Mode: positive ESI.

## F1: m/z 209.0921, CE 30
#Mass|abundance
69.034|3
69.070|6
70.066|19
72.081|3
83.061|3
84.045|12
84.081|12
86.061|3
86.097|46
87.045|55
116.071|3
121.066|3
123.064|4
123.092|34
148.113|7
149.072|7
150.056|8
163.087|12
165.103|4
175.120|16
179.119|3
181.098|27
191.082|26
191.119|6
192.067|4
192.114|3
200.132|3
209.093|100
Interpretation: Ion C10H13N2O3+, likely [M+H]+ of C10H12N2O3; structure open. Confidence 0.82.
Peaks: 69.034 C4H5O+ | 69.070 C5H9+ | 70.066 C4H8N+ | 72.081 C4H10N+ | 83.061 C4H7N2+ | 84.045 C4H6NO+ | 84.081 C5H10N+ | 86.061 C4H8NO+ | 87.045 C4H7O2+ | 116.071 C5H10NO2+ (loss of C5H3NO) | 121.066 C8H9O+ (loss of C2H4N2O2) | 123.092 C7H11N2+ (loss of C3H2O3) | 149.072 C8H9N2O+ (loss of C2H4O2) | 150.056 C8H8NO2+ (loss of C2H5NO) | 163.087 C9H11N2O+ (loss of CH2O2) | 165.103 C9H13N2O+ (loss of CO2) | 181.098 C9H13N2O2+ (loss of CO) | 191.082 C10H11N2O2+ (loss of H2O) | 192.067 C10H10NO3+ (loss of NH3) | 209.093 C10H13N2O3+ (precursor)

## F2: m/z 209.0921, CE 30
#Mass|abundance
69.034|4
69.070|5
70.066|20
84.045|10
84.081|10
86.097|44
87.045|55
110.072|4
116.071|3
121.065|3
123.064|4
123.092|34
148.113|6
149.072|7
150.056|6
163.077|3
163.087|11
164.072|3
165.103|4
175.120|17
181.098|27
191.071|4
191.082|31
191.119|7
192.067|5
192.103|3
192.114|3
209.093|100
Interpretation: Ion C10H13N2O3+, likely [M+H]+ of C10H12N2O3; structure open. Confidence 0.82.
Peaks: 69.034 C4H5O+ | 69.070 C5H9+ | 70.066 C4H8N+ | 84.045 C4H6NO+ | 84.081 C5H10N+ | 87.045 C4H7O2+ | 116.071 C5H10NO2+ (loss of C5H3NO) | 121.065 C8H9O+ (loss of C2H4N2O2) | 123.092 C7H11N2+ (loss of C3H2O3) | 149.072 C8H9N2O+ (loss of C2H4O2) | 150.056 C8H8NO2+ (loss of C2H5NO) | 163.087 C9H11N2O+ (loss of CH2O2) | 164.072 C9H10NO2+ (loss of CH3NO) | 165.103 C9H13N2O+ (loss of CO2) | 181.098 C9H13N2O2+ (loss of CO) | 191.082 C10H11N2O2+ (loss of H2O) | 192.067 C10H10NO3+ (loss of NH3) | 209.093 C10H13N2O3+ (precursor)

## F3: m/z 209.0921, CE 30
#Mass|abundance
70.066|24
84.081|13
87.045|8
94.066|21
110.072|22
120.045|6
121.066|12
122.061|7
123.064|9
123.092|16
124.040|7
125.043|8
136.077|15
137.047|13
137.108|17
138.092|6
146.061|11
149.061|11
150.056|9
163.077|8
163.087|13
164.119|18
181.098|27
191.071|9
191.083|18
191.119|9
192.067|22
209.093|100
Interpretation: The ion is C10H13N2O3+. Confidence 0.91.
Peaks: 70.066 C4H8N+ | 84.081 C5H10N+ | 87.045 C4H7O2+ | 94.066 C6H8N+ | 120.045 C7H6NO+ (loss of C3H7NO2) | 121.066 C8H9O+ (loss of C2H4N2O2) | 122.061 C7H8NO+ (loss of C3H5NO2) | 123.092 C7H11N2+ (loss of C3H2O3) | 124.040 C6H6NO2+ (loss of C4H7NO) | 136.077 C8H10NO+ (loss of C2H3NO2) | 137.108 C8H13N2+ (loss of C2O3) | 138.092 C8H12NO+ (loss of C2HNO2) | 146.061 C9H8NO+ (loss of CH5NO2) | 149.061 C9H9O2+ (loss of CH4N2O) | 150.056 C8H8NO2+ (loss of C2H5NO) | 163.087 C9H11N2O+ (loss of CH2O2) | 181.098 C9H13N2O2+ (loss of CO) | 191.083 C10H11N2O2+ (loss of H2O) | 192.067 C10H10NO3+ (loss of NH3) | 209.093 C10H13N2O3+ (precursor)

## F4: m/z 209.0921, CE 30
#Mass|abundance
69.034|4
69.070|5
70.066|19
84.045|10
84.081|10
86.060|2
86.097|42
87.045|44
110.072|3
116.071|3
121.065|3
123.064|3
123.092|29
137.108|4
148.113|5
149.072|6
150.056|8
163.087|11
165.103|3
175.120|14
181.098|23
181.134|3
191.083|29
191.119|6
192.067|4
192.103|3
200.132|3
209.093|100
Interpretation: Ion C10H13N2O3+, likely [M+H]+ of C10H12N2O3; structure open. Confidence 0.82.
Peaks: 69.034 C4H5O+ | 69.070 C5H9+ | 70.066 C4H8N+ | 84.045 C4H6NO+ | 84.081 C5H10N+ | 86.060 C4H8NO+ | 87.045 C4H7O2+ | 116.071 C5H10NO2+ (loss of C5H3NO) | 121.065 C8H9O+ (loss of C2H4N2O2) | 123.092 C7H11N2+ (loss of C3H2O3) | 137.108 C8H13N2+ (loss of C2O3) | 149.072 C8H9N2O+ (loss of C2H4O2) | 150.056 C8H8NO2+ (loss of C2H5NO) | 163.087 C9H11N2O+ (loss of CH2O2) | 165.103 C9H13N2O+ (loss of CO2) | 181.098 C9H13N2O2+ (loss of CO) | 191.083 C10H11N2O2+ (loss of H2O) | 192.067 C10H10NO3+ (loss of NH3) | 209.093 C10H13N2O3+ (precursor)

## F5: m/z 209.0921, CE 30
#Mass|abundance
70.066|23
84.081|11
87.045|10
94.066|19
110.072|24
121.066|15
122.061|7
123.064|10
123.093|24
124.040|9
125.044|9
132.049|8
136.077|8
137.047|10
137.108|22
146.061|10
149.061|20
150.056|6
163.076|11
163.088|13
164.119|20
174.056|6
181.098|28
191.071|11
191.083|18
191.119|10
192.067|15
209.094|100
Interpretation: The ion is C10H13N2O3+. Confidence 0.91.
Peaks: 70.066 C4H8N+ | 84.081 C5H10N+ | 87.045 C4H7O2+ | 94.066 C6H8N+ | 121.066 C8H9O+ (loss of C2H4N2O2) | 122.061 C7H8NO+ (loss of C3H5NO2) | 123.093 C7H11N2+ (loss of C3H2O3) | 124.040 C6H6NO2+ (loss of C4H7NO) | 136.077 C8H10NO+ (loss of C2H3NO2) | 137.108 C8H13N2+ (loss of C2O3) | 146.061 C9H8NO+ (loss of CH5NO2) | 149.061 C9H9O2+ (loss of CH4N2O) | 150.056 C8H8NO2+ (loss of C2H5NO) | 163.088 C9H11N2O+ (loss of CH2O2) | 174.056 C10H8NO2+ (loss of H2O + NH3) | 181.098 C9H13N2O2+ (loss of CO) | 191.083 C10H11N2O2+ (loss of H2O) | 192.067 C10H10NO3+ (loss of NH3) | 209.094 C10H13N2O3+ (precursor)

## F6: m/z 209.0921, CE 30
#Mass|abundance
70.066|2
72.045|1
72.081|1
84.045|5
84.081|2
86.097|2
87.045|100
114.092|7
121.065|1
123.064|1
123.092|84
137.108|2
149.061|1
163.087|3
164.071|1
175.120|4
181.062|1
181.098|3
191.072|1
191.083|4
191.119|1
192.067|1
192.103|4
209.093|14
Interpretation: Ion C10H13N2O3+, likely [M+H]+ of C10H12N2O3; structure open. Confidence 0.76.
Peaks: 84.045 C4H6NO+ | 87.045 C4H7O2+ | 123.092 C7H11N2+ (loss of C3H2O3) | 191.083 C10H11N2O2+ (loss of H2O) | 209.093 C10H13N2O3+ (precursor)

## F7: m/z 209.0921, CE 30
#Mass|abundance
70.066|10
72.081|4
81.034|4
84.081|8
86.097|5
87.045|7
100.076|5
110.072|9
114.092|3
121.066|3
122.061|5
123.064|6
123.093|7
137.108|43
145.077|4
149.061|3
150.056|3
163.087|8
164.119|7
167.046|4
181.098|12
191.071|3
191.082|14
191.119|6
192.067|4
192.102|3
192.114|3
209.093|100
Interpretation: Ion C10H13N2O3+, likely [M+H]+ of C10H12N2O3; structure open. Confidence 0.77.
Peaks: 70.066 C4H8N+ | 72.081 C4H10N+ | 81.034 C5H5O+ | 84.081 C5H10N+ | 87.045 C4H7O2+ | 100.076 C5H10NO+ | 121.066 C8H9O+ (loss of C2H4N2O2) | 122.061 C7H8NO+ (loss of C3H5NO2) | 123.093 C7H11N2+ (loss of C3H2O3) | 137.108 C8H13N2+ (loss of C2O3) | 145.077 C9H9N2+ (loss of CH2O2 + H2O) | 149.061 C9H9O2+ (loss of CH4N2O) | 150.056 C8H8NO2+ (loss of C2H5NO) | 163.087 C9H11N2O+ (loss of CH2O2) | 167.046 C7H7N2O3+ (loss of C3H6) | 181.098 C9H13N2O2+ (loss of CO) | 191.082 C10H11N2O2+ (loss of H2O) | 192.067 C10H10NO3+ (loss of NH3) | 209.093 C10H13N2O3+ (precursor)

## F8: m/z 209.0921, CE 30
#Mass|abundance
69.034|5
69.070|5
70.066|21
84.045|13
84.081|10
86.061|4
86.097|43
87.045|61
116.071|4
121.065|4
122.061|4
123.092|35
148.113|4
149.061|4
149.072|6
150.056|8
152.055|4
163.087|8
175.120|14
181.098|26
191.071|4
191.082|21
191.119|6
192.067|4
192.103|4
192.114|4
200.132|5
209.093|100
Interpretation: Ion C10H13N2O3+, likely [M+H]+ of C10H12N2O3; structure open. Confidence 0.82.
Peaks: 69.034 C4H5O+ | 69.070 C5H9+ | 70.066 C4H8N+ | 84.045 C4H6NO+ | 84.081 C5H10N+ | 86.061 C4H8NO+ | 87.045 C4H7O2+ | 116.071 C5H10NO2+ (loss of C5H3NO) | 121.065 C8H9O+ (loss of C2H4N2O2) | 122.061 C7H8NO+ (loss of C3H5NO2) | 123.092 C7H11N2+ (loss of C3H2O3) | 149.061 C9H9O2+ (loss of CH4N2O) | 149.072 C8H9N2O+ (loss of C2H4O2) | 150.056 C8H8NO2+ (loss of C2H5NO) | 163.087 C9H11N2O+ (loss of CH2O2) | 181.098 C9H13N2O2+ (loss of CO) | 191.082 C10H11N2O2+ (loss of H2O) | 192.067 C10H10NO3+ (loss of NH3) | 209.093 C10H13N2O3+ (precursor)

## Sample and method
Acquired on: Thermo Orbitrap Exploris 480
Preparation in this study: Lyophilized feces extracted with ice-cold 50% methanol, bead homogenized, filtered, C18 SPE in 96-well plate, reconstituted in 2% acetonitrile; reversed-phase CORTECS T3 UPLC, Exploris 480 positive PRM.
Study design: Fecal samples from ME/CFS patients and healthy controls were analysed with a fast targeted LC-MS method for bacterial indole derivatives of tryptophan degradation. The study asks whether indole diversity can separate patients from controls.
This injection: extract: 50% methanol, C18 solid phase extraction; clinical group: ME/CFS patient; material: feces; condition: MECFS
Title: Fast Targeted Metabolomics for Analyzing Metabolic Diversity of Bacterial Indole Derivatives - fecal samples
